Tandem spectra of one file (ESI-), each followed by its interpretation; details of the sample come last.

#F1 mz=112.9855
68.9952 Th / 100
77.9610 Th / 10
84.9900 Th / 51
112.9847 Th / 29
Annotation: C2F3O2-; most likely C2HF3O2 as [M-H]-. No structure assigned. Eluted at 0.1 min. Energy setting: 35.
Peak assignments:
- 68.9952 CF3- loss of CO2
- 84.9900 CF3O- loss of CO
- 112.9847 C2F3O2- (precursor)
Candidates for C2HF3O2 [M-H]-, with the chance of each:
- Trifluoroacetic acid, O=C(O)C(F)(F)F 0.43
- 2,2-difluoro-2-hydroxyacetyl fluoride, O=C(F)C(O)(F)F 0.16
- fluoro 2,2-difluoroacetate, O=C(OF)C(F)F 0.04
- something else 0.37

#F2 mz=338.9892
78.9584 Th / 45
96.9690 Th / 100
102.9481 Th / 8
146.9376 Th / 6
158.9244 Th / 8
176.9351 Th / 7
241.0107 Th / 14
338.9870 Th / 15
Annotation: C6H13O12P2-; most likely C6H14O12P2 as [M-H]-. No structure assigned. Eluted at 0.1 min. Energy setting: 35.
Peak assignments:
- 78.9584 O3P-
- 96.9690 H2O4P-
- 241.0107 C6H10O8P- loss of H3PO4
- 338.9870 C6H13O12P2- (precursor)
Candidates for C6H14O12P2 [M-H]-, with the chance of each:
- Fosfructose, O=P(O)(O)OCC1OC(O)(COP(=O)(O)O)C(O)C1O 0.30
- 1,6-di-O-phosphono-fructose, O=C(COP(=O)(O)O)C(O)C(O)C(O)COP(=O)(O)O 0.14
- Fructose 2,6-bisphosphate, O=P(O)(O)OCC1OC(CO)(OP(=O)(O)O)C(O)C1O 0.13
- something else 0.43

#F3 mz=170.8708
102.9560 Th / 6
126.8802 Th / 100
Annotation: Unknown. Eluted at 0.2 min. Energy setting: 35.

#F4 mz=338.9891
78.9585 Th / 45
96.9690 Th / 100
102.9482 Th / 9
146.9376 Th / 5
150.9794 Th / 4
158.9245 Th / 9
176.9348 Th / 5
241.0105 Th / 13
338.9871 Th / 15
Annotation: C6H13O12P2-; most likely C6H14O12P2 as [M-H]-. No structure assigned. Eluted at 0.2 min. Energy setting: 35.
Peak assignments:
- 78.9585 O3P-
- 96.9690 H2O4P-
- 150.9794 C3H4O5P-
- 241.0105 C6H10O8P- loss of H3PO4
- 338.9871 C6H13O12P2- (precursor)
Candidates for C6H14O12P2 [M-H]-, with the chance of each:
- Fosfructose, O=P(O)(O)OCC1OC(O)(COP(=O)(O)O)C(O)C1O 0.30
- 1,6-di-O-phosphono-fructose, O=C(COP(=O)(O)O)C(O)C(O)C(O)COP(=O)(O)O 0.14
- Fructose 2,6-bisphosphate, O=P(O)(O)OCC1OC(CO)(OP(=O)(O)O)C(O)C1O 0.13
- something else 0.43

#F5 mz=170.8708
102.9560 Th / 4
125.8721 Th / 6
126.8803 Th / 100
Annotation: Not annotated. Eluted at 0.2 min. Energy setting: 35.

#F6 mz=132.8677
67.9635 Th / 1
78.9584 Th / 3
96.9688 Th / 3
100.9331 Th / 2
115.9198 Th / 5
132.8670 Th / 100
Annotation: Unassigned. Eluted at 0.3 min. Energy setting: 35.

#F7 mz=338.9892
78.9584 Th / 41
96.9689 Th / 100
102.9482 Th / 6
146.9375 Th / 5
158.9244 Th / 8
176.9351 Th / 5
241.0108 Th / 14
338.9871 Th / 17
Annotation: C6H13O12P2-; most likely C6H14O12P2 as [M-H]-. No structure assigned. Likely class: Organooxygen compounds. Eluted at 0.3 min. Energy setting: 35.
Peak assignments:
- 78.9584 O3P-
- 96.9689 H2O4P-
- 241.0108 C6H10O8P- loss of H3PO4
- 338.9871 C6H13O12P2- (precursor)
Candidates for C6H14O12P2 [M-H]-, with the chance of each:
- Fosfructose, O=P(O)(O)OCC1OC(O)(COP(=O)(O)O)C(O)C1O 0.30
- 1,6-di-O-phosphono-fructose, O=C(COP(=O)(O)O)C(O)C(O)C(O)COP(=O)(O)O 0.14
- Fructose 2,6-bisphosphate, O=P(O)(O)OCC1OC(CO)(OP(=O)(O)O)C(O)C1O 0.13
- something else 0.43

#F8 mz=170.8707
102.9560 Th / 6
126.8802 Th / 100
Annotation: Unassigned. Eluted at 0.3 min. Energy setting: 35.

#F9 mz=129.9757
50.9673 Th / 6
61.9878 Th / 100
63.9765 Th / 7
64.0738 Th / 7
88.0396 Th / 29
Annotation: Unknown. Eluted at 0.4 min. Energy setting: 35.

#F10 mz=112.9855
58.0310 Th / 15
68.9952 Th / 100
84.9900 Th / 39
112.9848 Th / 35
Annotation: C2F3O2-; most likely C2HF3O2 as [M-H]-. No structure assigned. Eluted at 0.4 min. Energy setting: 35.
Peak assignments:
- 68.9952 CF3- loss of CO2
- 84.9900 CF3O- loss of CO
- 112.9848 C2F3O2- (precursor)
Candidates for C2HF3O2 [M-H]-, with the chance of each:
- Trifluoroacetic acid, O=C(O)C(F)(F)F 0.41
- 2,2-difluoro-2-hydroxyacetyl fluoride, O=C(F)C(O)(F)F 0.17
- something else 0.42

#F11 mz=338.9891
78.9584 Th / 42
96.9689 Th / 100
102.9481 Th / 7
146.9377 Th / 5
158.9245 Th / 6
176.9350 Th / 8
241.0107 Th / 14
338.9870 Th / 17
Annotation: C6H13O12P2-; most likely C6H14O12P2 as [M-H]-. No structure assigned. Eluted at 0.4 min. Energy setting: 35.
Peak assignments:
- 78.9584 O3P-
- 96.9689 H2O4P-
- 241.0107 C6H10O8P- loss of H3PO4
- 338.9870 C6H13O12P2- (precursor)
Candidates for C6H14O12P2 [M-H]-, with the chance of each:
- Fosfructose, O=P(O)(O)OCC1OC(O)(COP(=O)(O)O)C(O)C1O 0.30
- 1,6-di-O-phosphono-fructose, O=C(COP(=O)(O)O)C(O)C(O)C(O)COP(=O)(O)O 0.14
- Fructose 2,6-bisphosphate, O=P(O)(O)OCC1OC(CO)(OP(=O)(O)O)C(O)C1O 0.13
- something else 0.43

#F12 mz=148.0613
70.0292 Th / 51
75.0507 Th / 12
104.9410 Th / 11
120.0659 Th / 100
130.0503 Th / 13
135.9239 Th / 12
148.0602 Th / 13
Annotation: Ion formula probably C5H10NO4-. Eluted at 0.4 min. Energy setting: 35.
Peak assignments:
- 70.0292 C3H4NO- loss of C2H6O3
- 120.0659 C4H10NO3- loss of CO
- 130.0503 C5H8NO3- loss of H2O
- 148.0602 C5H10NO4- (precursor)
Candidates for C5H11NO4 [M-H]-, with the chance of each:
- N-[1,3-dihydroxy-2-(hydroxymethyl)propan-2-yl]formamide, O=CNC(CO)(CO)CO 0.24
- N-(2,3,4-trihydroxybutyl)formamide, O=CNCC(O)C(O)CO 0.10
- N-(1,3,4-trihydroxybutan-2-yl)formamide, O=CNC(CO)C(O)CO 0.04
- something else 0.62

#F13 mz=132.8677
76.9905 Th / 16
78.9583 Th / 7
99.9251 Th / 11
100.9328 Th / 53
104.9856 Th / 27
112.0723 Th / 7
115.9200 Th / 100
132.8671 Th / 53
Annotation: Not annotated. Eluted at 0.5 min. Energy setting: 35.

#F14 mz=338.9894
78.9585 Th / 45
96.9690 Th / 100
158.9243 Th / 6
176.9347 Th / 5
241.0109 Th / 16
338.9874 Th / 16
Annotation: C6H13O12P2-; most likely C6H14O12P2 as [M-H]-. No structure assigned. Eluted at 0.5 min. Energy setting: 35.
Peak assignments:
- 78.9585 O3P-
- 96.9690 H2O4P-
- 241.0109 C6H10O8P- loss of H3PO4
- 338.9874 C6H13O12P2- (precursor)
Candidates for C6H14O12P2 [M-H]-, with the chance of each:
- Fosfructose, O=P(O)(O)OCC1OC(O)(COP(=O)(O)O)C(O)C1O 0.30
- 1,6-di-O-phosphono-fructose, O=C(COP(=O)(O)O)C(O)C(O)C(O)COP(=O)(O)O 0.14
- Fructose 2,6-bisphosphate, O=P(O)(O)OCC1OC(CO)(OP(=O)(O)O)C(O)C1O 0.13
- something else 0.43

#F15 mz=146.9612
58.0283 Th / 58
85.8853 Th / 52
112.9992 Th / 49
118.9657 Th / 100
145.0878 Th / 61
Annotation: Not annotated. Eluted at 0.6 min. Energy setting: 35.

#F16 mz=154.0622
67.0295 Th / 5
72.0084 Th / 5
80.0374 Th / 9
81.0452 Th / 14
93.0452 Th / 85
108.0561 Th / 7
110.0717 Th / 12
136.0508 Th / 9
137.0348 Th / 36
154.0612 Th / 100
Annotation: histidine, C6H9N3O2, [M-H]-, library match (level 2). SMILES n1c[nH]c(CC(N)C(=O)O)c1 Isomers are not excluded. Eluted at 0.6 min. Energy setting: 35.
Peak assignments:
- 67.0295 C3H3N2- loss of C3H5NO2
- 72.0084 C2H2NO2- loss of C4H6N2
- 80.0374 C4H4N2-•
- 81.0452 C4H5N2- from *Cc1cnc[nH]1
- 93.0452 C5H5N2- loss of CH3NO2
- 108.0561 C5H6N3- loss of CH2O2
- 110.0717 C5H8N3- loss of CO2
- 136.0508 C6H6N3O- loss of H2O
- 137.0348 C6H5N2O2- loss of NH3
- 154.0612 C6H8N3O2- (precursor)

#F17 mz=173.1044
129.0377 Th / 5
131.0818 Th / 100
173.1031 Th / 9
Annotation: The ion is C6H13N4O2-. Eluted at 0.7 min. Energy setting: 35.
Peak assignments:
- 131.0818 C5H11N2O2- loss of CH2N2
- 173.1031 C6H13N4O2- (precursor)

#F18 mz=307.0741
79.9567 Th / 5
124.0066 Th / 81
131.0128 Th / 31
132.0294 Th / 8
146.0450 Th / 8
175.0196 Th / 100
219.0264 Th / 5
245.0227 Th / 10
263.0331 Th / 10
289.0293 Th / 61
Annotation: Unknown. Eluted at 0.7 min. Energy setting: 35.

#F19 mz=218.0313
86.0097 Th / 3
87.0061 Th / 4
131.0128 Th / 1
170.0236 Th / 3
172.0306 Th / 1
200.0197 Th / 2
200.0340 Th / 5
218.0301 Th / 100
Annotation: Unknown. Eluted at 0.7 min. Energy setting: 35.

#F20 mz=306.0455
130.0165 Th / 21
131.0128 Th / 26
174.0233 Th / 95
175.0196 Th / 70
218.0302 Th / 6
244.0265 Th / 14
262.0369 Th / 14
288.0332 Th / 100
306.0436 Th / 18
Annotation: Unknown. Eluted at 0.7 min. Energy setting: 35.

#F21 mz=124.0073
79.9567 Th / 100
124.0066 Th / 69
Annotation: C2H7NO3S, seen as [M-H]-; assigned to Taurine, NCCS(=O)(=O)O. Likely class: Organic sulfonic acids and derivatives. Eluted at 0.7 min. Energy setting: 35.
Candidates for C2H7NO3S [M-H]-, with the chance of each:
- Taurine, NCCS(=O)(=O)O 0.97
- something else 0.03

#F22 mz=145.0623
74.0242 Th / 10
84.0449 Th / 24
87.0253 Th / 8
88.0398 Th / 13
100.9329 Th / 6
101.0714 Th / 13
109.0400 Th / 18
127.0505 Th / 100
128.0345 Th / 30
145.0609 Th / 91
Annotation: [M-H]- of Glutamine (C5H10N2O3); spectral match. N=C(O)CCC(N)C(=O)O The isomer Ala-gly (CC(N)C(=O)NCC(=O)O) fits about as well. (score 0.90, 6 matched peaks). Eluted at 0.8 min. Energy setting: 35.
Peak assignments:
- 74.0242 C2H4NO2- loss of C3H5NO
- 84.0449 C4H6NO- loss of CH3NO2
- 101.0714 C4H9N2O- loss of CO2
- 109.0400 C5H5N2O- loss of 2 H2O
- 127.0505 C5H7N2O2- loss of H2O
- 128.0345 C5H6NO3- loss of NH3
- 145.0609 C5H9N2O3- (precursor)

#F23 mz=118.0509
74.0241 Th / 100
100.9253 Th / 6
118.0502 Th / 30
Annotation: C4H9NO3, seen as [M-H]-; assigned to threonine, CC(O)C(N)C(=O)O. Eluted at 0.8 min. Energy setting: 35.
Peak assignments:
- 74.0241 C2H4NO2- glycinate
- 118.0502 C4H8NO3- (precursor)
Candidates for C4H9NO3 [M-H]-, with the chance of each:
- threonine, CC(O)C(N)C(=O)O 0.90
- something else 0.10

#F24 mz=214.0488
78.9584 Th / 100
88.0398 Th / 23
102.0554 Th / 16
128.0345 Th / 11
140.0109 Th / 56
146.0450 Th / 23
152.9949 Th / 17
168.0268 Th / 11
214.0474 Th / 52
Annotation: The ion is C5H13NO6P-. Eluted at 0.8 min. Energy setting: 35.
Peak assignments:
- 78.9584 O3P-
- 88.0398 C3H6NO2-
- 102.0554 C4H8NO2-
- 128.0345 C5H6NO3- loss of H7O3P
- 140.0109 C2H7NO4P- loss of C3H6O2
- 152.9949 C3H6O5P- loss of C2H7NO
- 214.0474 C5H13NO6P- (precursor)

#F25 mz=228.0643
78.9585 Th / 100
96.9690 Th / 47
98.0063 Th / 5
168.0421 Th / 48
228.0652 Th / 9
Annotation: The ion is C6H15NO6P-. Eluted at 0.8 min. Energy setting: 35.
Peak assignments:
- 78.9585 O3P-
- 96.9690 H2O4P-
- 168.0421 C4H11NO4P- loss of C2H4O2
- 228.0652 C6H15NO6P- (precursor)

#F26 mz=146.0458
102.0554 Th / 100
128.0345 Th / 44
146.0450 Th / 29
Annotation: C5H9NO4, seen as [M-H]-; assigned to glutamic acid, NC(CCC(=O)O)C(=O)O. Likely class: Carboxylic acids and derivatives. Eluted at 0.8 min. Energy setting: 35.
Peak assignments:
- 102.0554 C4H8NO2- loss of CO2
- 128.0345 C5H6NO3- loss of H2O
- 146.0450 C5H8NO4- (precursor)
Candidates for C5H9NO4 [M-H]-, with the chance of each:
- glutamic acid, NC(CCC(=O)O)C(=O)O 0.96
- something else 0.04

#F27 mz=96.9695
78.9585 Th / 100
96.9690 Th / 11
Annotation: The ion is H2O4P-. May be an in-source fragment. Eluted at 0.8 min. Energy setting: 35.
Peak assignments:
- 78.9585 O3P- loss of H2O
- 96.9690 H2O4P- (precursor)

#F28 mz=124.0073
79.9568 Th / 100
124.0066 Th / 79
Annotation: C2H7NO3S, seen as [M-H]-; assigned to Taurine, NCCS(=O)(=O)O. Likely class: Organic sulfonic acids and derivatives. Eluted at 0.8 min. Energy setting: 35.
Candidates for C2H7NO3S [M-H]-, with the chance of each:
- Taurine, NCCS(=O)(=O)O 0.97
- something else 0.03

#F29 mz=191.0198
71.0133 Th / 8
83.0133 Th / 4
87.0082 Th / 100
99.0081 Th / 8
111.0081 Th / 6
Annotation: C6H7O7-; most likely C6H8O7 as [M-H]-. No structure assigned. Eluted at 0.9 min. Energy setting: 35.
Peak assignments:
- 71.0133 C3H3O2-
- 83.0133 C4H3O2-
- 87.0082 C3H3O3-
- 99.0081 C4H3O3- loss of C2H4O4
- 111.0081 C5H3O3- loss of CH4O4
Candidates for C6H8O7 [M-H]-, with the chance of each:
- O=C(O)C(=O)C(=O)C(O)C(O)CO 0.38
- something else 0.62

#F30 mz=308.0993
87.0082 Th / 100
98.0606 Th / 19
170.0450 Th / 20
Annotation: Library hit: N-acetylneuraminate; C11H19NO9; [M-H]-; CC(=O)NC1C(O)CC(O)(C(=O)O)OC1C(O)C(O)CO. Alternative with the same formula: Aceneuramic acid (CC(=O)NC(C(O)CC(=O)C(=O)O)C(O)C(O)C(O)CO). Eluted at 0.9 min. Energy setting: 35.
Peak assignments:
- 87.0082 C3H3O3-
- 98.0606 C5H8NO-
- 170.0450 C7H8NO4-

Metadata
Sample origin: Homo sapiens
MS platform: Thermo Fusion Tribrid Orbitrap
Study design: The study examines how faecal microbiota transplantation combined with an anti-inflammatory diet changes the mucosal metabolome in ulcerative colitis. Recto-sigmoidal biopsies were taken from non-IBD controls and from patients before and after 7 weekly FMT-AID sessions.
Treatment: none (non-IBD control)
Material: colon biopsy
Clinical group: non-IBD control
Sample: factor: Control; chromatography: Reversed phase; ACQUITY UPLC CSH C18 (100 x 1 mm, 1.7 um)
Dataset: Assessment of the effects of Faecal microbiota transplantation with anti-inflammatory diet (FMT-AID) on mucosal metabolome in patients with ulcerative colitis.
